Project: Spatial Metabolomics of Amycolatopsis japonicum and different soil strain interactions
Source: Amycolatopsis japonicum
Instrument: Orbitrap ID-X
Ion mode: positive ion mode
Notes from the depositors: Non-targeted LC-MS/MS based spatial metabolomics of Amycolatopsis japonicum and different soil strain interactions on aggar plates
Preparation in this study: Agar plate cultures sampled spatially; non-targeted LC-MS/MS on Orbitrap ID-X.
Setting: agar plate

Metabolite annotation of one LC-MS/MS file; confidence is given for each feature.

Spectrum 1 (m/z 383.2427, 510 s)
mz=67.0540 int=4365 C5H7+, mz=69.0333 int=2783 C4H5O+, mz=69.0697 int=1017 C5H9+, mz=71.0490 int=971 C4H7O+, mz=75.0439 int=574 C3H7O2+, mz=79.0540 int=2554 C6H7+, mz=81.0697 int=5444 C6H9+, mz=83.0490 int=2394 C5H7O+, mz=83.0854 int=2167 C6H11+, mz=85.0646 int=622 C5H9O+,
mz=91.0541 int=667 C7H7+, mz=93.0697 int=8008 C7H9+, mz=95.0853 int=511 C7H11+, mz=97.0647 int=1177 C6H9O+, mz=97.1011 int=3142 C7H13+, mz=105.0698 int=291, mz=107.0854 int=5381 C8H11+, mz=109.0647 int=267, mz=111.0803 int=4673 C7H11O+, mz=121.0648 int=363,
mz=121.1012 int=4041 C9H13+, mz=123.0804 int=370, mz=125.0597 int=2937 C7H9O2+, mz=125.0960 int=10000 C8H13O+, mz=135.1169 int=1854 C10H15+, mz=137.0960 int=418 C9H13O+, mz=139.1118 int=1306 C9H15O+, mz=143.0703 int=2424 C7H11O3+, mz=145.1011 int=338, mz=149.0960 int=821 C10H13O+,
mz=153.1274 int=717 C10H17O+, mz=163.1118 int=1181 C11H15O+, mz=167.1068 int=5352 C10H15O2+, mz=181.1226 int=6353 C11H17O2+, mz=185.1175 int=994 C10H17O3+, mz=199.1332 int=1133 C11H19O3+
Annotation: Likely formula C21H34O6 ([M+H]+, ion C21H35O6+). (p = 0.96)

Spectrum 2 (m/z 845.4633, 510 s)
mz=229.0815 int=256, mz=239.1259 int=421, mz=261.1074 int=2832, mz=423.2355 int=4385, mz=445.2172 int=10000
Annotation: No annotation.

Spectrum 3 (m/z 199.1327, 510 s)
mz=53.0385 int=350, mz=55.0177 int=585 C3H3O+, mz=55.0541 int=8198 C4H7+, mz=57.0333 int=746 C3H5O+, mz=57.0697 int=654 C4H9+, mz=67.0540 int=2306 C5H7+, mz=69.0332 int=458 C4H5O+, mz=69.0697 int=1361 C5H9+, mz=70.0650 int=348, mz=71.0489 int=613 C4H7O+,
mz=74.0962 int=2371, mz=79.0540 int=5835 C6H7+, mz=81.0697 int=10000 C6H9+, mz=83.0490 int=1128 C5H7O+, mz=83.0853 int=525 C6H11+, mz=91.0540 int=627 C7H7+, mz=93.0697 int=1600 C7H9+, mz=95.0489 int=258, mz=95.0854 int=461 C7H11+, mz=97.0646 int=345,
mz=97.1010 int=2189 C7H13+, mz=100.0754 int=341, mz=105.0696 int=474 C8H9+ loss of C3H10O3, mz=107.0854 int=3362 C8H11+ loss of C3H8O3, mz=109.0646 int=328, mz=121.1014 int=309, mz=125.0960 int=2301 C8H13O+ loss of C3H6O2, mz=135.1165 int=329
Annotation: Composition C11H19O3+; not identified further. (p = 0.99)

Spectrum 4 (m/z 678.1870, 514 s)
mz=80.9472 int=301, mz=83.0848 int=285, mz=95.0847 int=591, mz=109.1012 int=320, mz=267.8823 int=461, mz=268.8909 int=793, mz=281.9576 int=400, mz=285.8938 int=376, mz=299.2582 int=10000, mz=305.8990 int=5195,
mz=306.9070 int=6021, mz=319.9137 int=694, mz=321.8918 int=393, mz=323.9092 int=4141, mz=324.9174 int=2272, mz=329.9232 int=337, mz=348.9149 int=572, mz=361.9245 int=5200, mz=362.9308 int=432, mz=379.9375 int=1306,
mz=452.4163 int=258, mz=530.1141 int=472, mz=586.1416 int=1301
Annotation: Unassigned.

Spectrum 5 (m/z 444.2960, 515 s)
mz=67.0540 int=451 C5H7+, mz=79.0538 int=301, mz=81.0695 int=3491 C6H9+, mz=83.0490 int=494 C5H7O+, mz=95.0852 int=4236 C7H11+, mz=97.1010 int=645 C7H13+, mz=107.0853 int=751 C8H11+, mz=123.0802 int=4062 C8H11O+, mz=125.0595 int=1812 C7H9O2+, mz=125.0958 int=3442 C8H13O+,
mz=127.0750 int=3423 C7H11O2+, mz=137.0958 int=1059 C9H13O+, mz=139.1111 int=289, mz=141.0911 int=1780 C8H13O2+, mz=143.0702 int=2488 C7H11O3+, mz=147.0802 int=454 C10H11O+, mz=163.1111 int=497 C11H15O+, mz=165.0911 int=9453 C10H13O2+, mz=179.1059 int=412 C11H15O2+, mz=181.1224 int=6099 C11H17O2+,
mz=183.1017 int=10000 C10H15O3+, mz=197.1171 int=926 C11H17O3+, mz=199.1328 int=2998 C11H19O3+, mz=201.1120 int=5610 C10H17O4+, mz=215.1281 int=626 C11H19O4+, mz=381.2268 int=387
Annotation: Likely formula C23H38O7 ([M+NH4]+, ion C23H42NO7+). (p = 1.00).
Ranked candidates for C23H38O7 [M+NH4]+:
  CCOC(=O)C(C)C1CCC(CC(CC)OC(=O)C(C)C2CCC(CC(C)=O)O2)O1 (in silico), p=18%
  not listed, p=82%
